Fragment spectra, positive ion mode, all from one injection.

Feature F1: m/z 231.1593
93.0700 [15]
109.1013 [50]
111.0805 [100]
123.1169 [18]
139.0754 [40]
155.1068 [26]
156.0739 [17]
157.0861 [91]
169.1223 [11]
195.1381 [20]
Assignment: C12H23O4+; most likely C12H22O4 as [M+H]+. No structure assigned. Observed at 4.4 min.

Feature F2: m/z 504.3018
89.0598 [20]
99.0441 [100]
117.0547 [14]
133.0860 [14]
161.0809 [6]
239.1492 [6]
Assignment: C21H46NO12+; most likely C21H42O12 as [M+NH4]+. No structure assigned. Class: Carboxylic acids and derivatives. Observed at 4.4 min.
Structure candidates for C21H42O12 [M+NH4]+, most likely first: O=C(O)CCOCCOCCOCCOCCOCCOCCOCCOCCOCCO: 0.26; O=C(CCOCCOCCOCCOCCOCCOCCOCCOCCO)OCCO (in silico): 0.07; not listed: 0.67

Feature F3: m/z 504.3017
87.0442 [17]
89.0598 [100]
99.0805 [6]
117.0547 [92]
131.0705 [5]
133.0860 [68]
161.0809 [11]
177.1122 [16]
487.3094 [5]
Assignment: C21H46NO12+; most likely C21H42O12 as [M+NH4]+. No structure assigned. Class: Carboxylic acids and derivatives. Observed at 4.9 min.
Structure candidates for C21H42O12 [M+NH4]+, most likely first: O=C(O)CCOCCOCCOCCOCCOCCOCCOCCOCCOCCO: 0.14; COC(=O)COCCOCCOCCOCCOCCOCCOCCOCCOCCO: 0.07; not listed: 0.79

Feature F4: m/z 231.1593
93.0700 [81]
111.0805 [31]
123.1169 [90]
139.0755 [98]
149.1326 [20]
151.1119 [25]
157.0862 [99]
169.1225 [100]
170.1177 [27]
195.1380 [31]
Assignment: C12H23O4+; most likely C12H22O4 as [M+H]+. No structure assigned. Observed at 5.0 min.

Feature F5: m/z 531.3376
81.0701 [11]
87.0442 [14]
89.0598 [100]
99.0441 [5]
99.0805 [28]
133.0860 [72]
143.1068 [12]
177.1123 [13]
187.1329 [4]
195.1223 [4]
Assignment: The ion is C24H51O12+. Class: Organooxygen compounds. Observed at 5.3 min.

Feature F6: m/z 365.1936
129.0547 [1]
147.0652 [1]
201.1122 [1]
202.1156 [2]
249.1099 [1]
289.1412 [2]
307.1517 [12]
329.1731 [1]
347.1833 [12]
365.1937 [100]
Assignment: C18H30NaO6+; most likely C18H30O6 as [M+Na]+. No structure assigned. Observed at 5.3 min.
Structure candidates for C18H30O6 [M+Na]+, most likely first: 2,3-Dinor-TXB2 (LMFA03030003), CCCCCC(O)C=CC1OC(O)CC(O)C1CC=CCC(=O)O: 0.06; 2,3-Dinor-6-keto-prostaglandin F1 a, CCCCCC(O)C=CC1C(O)CC(O)C1CC(=O)CCC(=O)O: 0.05; not listed: 0.89

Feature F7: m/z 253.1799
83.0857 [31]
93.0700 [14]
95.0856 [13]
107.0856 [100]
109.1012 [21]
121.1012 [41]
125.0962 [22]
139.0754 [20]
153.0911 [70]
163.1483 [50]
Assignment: Level 3: related to the [M+H-H2O]+ ion of 2-(6-hydroxy-6-methyloctyl)-2H-furan-5-one, CCC(C)(O)CCCCCC1C=CC(=O)O1, with +C2H4O (+44.0262 Da). Ion formula C15H25O3+. The scaffold is a hypothesis. Observed at 5.6 min.

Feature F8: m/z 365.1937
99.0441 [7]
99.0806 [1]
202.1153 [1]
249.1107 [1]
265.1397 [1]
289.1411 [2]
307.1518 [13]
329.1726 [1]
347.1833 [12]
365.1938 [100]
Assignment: C18H30NaO6+; most likely C18H30O6 as [M+Na]+. No structure assigned. Observed at 5.7 min.

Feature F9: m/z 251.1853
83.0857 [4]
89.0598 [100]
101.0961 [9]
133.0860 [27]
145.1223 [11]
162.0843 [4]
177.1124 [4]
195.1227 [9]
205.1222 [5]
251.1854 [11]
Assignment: [M+H]+, C12H26O5, CCCCOCCOCCOCCOCCO, Tetraethyleneglycol monobutyl ether [level 2]. Observed at 5.8 min.

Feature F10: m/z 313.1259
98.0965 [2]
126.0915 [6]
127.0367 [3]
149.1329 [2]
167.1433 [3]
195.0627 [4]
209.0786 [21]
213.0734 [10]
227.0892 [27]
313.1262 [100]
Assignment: C13H22NaO7+; most likely C13H22O7 as [M+Na]+. No structure assigned. Observed at 5.9 min.
Structure candidates for C13H22O7 [M+Na]+, most likely first: COC(=O)CC(C)OC(=O)CC(C)OC(=O)CC(C)O: 0.13; not listed: 0.87

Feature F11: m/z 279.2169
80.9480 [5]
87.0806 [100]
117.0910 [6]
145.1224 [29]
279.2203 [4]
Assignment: C14H31O5+; most likely C14H30O5 as [M+H]+. No structure assigned. Class: Organooxygen compounds. Observed at 6.8 min.
Structure candidates for C14H30O5 [M+H]+, most likely first: CCOCC(C)OCC(C)OCC(C)OCC(C)O: 0.37; 2-[2-[2-(2-ethoxypropoxy)propoxy]propoxy]propan-1-ol, CCOC(C)COC(C)COC(C)COC(C)CO: 0.11; not listed: 0.52

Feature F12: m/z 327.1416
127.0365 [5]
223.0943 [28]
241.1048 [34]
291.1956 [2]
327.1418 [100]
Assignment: C14H24NaO7+; most likely C14H24O7 as [M+Na]+. No structure assigned. Observed at 6.8 min.

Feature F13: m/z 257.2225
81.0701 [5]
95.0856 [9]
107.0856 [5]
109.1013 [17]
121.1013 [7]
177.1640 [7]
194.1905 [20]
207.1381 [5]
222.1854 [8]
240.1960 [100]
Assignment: C14H29N2O2+; most likely C14H28N2O2 as [M+H]+. No structure assigned. Class: Fatty Acyls. Observed at 6.9 min.
Structure candidates, most likely first: tetradecanediamide, NC(=O)CCCCCCCCCCCCC(N)=O as [M+H]+: 0.44; 13-cyanotridecanoic acid, N#CCCCCCCCCCCCCC(=O)O as [M+NH4]+: 0.07; not listed: 0.49

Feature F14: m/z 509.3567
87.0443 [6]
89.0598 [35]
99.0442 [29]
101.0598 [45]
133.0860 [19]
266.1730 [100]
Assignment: C26H50N2NaO6+; most likely C13H25NO3 as [2M+Na]+. No structure assigned. Class: Fatty Acyls. Another ion of the same compound would help confirm this. Observed at 7.5 min.

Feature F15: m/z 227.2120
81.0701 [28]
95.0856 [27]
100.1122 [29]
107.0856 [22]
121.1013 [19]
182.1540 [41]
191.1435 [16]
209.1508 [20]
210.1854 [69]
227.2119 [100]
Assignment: C13H27N2O+; most likely C13H26N2O as [M+H]+. No structure assigned. Observed at 7.8 min.

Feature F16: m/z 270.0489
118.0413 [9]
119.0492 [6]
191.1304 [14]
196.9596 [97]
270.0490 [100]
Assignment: C12H17BrNO+; most likely C12H16BrNO as [M+H]+. No structure assigned. Class: Benzene and substituted derivatives. Observed at 8.6 min.
Structure candidates for C12H16BrNO [M+H]+, most likely first: 4-(bromomethyl)-N,N-diethylbenzamide, CCN(CC)C(=O)c1ccc(CBr)cc1: 0.45; not listed: 0.55

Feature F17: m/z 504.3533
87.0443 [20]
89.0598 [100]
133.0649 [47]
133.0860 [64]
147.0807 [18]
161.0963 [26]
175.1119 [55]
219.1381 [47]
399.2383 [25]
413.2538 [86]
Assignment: C26H50NO8+; most likely C26H46O8 as [M+NH4]+. No structure assigned. Observed at 9.0 min.

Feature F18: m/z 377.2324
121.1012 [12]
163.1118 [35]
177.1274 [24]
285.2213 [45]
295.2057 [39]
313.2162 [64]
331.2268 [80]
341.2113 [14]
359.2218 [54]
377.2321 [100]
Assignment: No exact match. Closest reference: a known compound, C=CC1(C)CC(O)C2(CCC3C(C)(C(=O)O)CCCC3(C)C2=O)C1 ([M+H]+ 335.2217), shifted by +42.0106 (+C2H2O). That gives C22H32O5 ([M+H]+). Treat the relationship as a lead only. Observed at 9.4 min.

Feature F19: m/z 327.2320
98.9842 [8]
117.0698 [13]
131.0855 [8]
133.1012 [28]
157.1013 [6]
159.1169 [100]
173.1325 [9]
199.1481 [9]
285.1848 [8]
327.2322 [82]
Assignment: C22H31O2+; most likely C22H30O2 as [M+H]+. No structure assigned. Class: Prenol lipids. Observed at 10.0 min.
Structure candidates for C22H30O2 [M+H]+, most likely first: CC(C)c1ccc2c(c1)CCC1C(C)(C=CC(=O)O)CCCC21C: 0.32; C=Cc1cc2c(cc1C(C)C)CCC1C(C)(C(=O)O)CCCC21C: 0.17; not listed: 0.51

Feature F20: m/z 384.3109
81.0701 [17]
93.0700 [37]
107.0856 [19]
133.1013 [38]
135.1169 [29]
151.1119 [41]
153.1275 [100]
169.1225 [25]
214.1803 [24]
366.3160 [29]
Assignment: The ion is C22H42NO4+. Observed at 10.1 min.

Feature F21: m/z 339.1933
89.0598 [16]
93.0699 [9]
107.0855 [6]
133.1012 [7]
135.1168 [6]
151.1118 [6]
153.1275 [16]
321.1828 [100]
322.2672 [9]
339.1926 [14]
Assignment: The ion is C20H28NaO3+. Another ion of the same compound would help confirm this. Observed at 10.1 min.

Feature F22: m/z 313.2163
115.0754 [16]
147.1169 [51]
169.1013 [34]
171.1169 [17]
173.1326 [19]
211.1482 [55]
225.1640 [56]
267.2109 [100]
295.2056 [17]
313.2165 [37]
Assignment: The ion is C21H29O2+. Class: Prenol lipids. Observed at 10.7 min.

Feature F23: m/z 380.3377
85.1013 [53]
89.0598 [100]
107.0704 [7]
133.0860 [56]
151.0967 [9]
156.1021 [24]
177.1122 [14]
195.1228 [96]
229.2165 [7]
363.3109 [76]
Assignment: The ion is C20H46NO5+. Class: Organooxygen compounds. Observed at 10.7 min.

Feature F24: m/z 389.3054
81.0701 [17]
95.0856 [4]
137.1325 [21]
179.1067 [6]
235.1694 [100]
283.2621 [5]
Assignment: The ion is C25H41O3+. Observed at 11.5 min.

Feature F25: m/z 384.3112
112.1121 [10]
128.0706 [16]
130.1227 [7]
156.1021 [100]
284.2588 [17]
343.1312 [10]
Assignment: The ion is C22H42NO4+. Observed at 11.7 min.

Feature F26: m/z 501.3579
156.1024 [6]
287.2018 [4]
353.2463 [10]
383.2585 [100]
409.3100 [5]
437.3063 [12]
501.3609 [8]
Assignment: The ion is C31H49O5+. Observed at 11.9 min.

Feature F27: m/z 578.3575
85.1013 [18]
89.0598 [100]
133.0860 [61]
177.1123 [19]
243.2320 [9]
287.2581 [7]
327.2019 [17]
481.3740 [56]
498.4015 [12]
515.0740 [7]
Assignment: C25H56NO11S+; most likely C25H52O11S as [M+NH4]+. No structure assigned. Class: Organic sulfuric acids and derivatives. Observed at 13.1 min.
Structure candidates for C25H52O11S [M+NH4]+, most likely first: CCCCCCCCCCCOCCOCCOCCOCCOCCOCCOCCOS(=O)(=O)O: 0.50; not listed: 0.50

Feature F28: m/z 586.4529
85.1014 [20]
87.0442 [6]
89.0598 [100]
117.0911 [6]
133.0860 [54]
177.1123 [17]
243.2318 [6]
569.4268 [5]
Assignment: The ion is C29H64NO10+. Class: Organooxygen compounds. Observed at 13.1 min.

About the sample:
Source given for the study: environmental samples
Instrument: Q Exactive
Study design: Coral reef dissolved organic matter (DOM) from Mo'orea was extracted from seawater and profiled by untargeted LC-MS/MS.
Setting: coral reef, Mo'orea
Method: Q Exactive LC-MS/MS, PPL extract
Material: seawater DOM (PPL extract)
Title: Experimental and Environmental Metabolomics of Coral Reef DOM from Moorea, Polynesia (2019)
